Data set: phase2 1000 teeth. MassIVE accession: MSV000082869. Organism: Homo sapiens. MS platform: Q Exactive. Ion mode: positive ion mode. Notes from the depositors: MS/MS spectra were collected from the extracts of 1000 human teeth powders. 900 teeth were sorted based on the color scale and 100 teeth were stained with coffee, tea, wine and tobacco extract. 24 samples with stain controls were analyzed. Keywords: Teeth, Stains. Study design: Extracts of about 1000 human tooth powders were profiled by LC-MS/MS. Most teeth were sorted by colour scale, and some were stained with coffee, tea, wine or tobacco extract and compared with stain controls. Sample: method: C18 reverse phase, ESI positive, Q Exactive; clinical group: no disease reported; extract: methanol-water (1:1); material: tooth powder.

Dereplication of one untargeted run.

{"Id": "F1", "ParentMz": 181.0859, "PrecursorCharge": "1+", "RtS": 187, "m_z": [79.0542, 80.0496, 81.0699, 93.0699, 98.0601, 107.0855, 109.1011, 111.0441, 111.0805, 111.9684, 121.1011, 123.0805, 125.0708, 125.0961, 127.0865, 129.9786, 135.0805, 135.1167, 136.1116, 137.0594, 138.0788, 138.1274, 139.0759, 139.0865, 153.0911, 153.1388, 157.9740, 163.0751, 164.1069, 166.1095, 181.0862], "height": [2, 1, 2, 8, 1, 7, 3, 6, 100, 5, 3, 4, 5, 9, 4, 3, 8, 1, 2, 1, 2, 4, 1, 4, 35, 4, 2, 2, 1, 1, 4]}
Ion formula C10H13O3+; adduct and structure open. Confidence 1.00.
Peaks:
  93.0699 C7H9+ (loss of C3H4O3)
  107.0855 C8H11+ (loss of C2H2O3)
  111.0441 C6H7O2+ (loss of C4H6O)
  111.0805 C7H11O+ (loss of C3H2O2)
  125.0961 C8H13O+ (loss of C2O2)
  135.0805 C9H11O+ (loss of CH2O2)
  153.0911 C9H13O2+ (loss of CO)
  181.0862 C10H13O3+ precursor

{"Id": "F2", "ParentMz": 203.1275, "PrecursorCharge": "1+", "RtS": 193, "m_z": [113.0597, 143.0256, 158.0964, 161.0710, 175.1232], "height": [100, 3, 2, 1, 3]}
Ion formula C10H19O4+; adduct and structure open. Confidence 0.91.
Peaks:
  113.0597 C6H9O2+ (loss of C4H10O2)

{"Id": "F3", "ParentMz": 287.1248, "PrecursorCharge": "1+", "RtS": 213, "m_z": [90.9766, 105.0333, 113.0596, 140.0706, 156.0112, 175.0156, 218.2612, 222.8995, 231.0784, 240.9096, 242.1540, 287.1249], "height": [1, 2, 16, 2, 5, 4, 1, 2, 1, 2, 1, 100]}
Ion C15H20NaO4+, likely [M+Na]+ of C15H20O4; structure open. Confidence 0.94.
Peaks:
  105.0333 C7H5O+
  113.0596 C6H9O2+
  287.1249 C15H20NaO4+ precursor
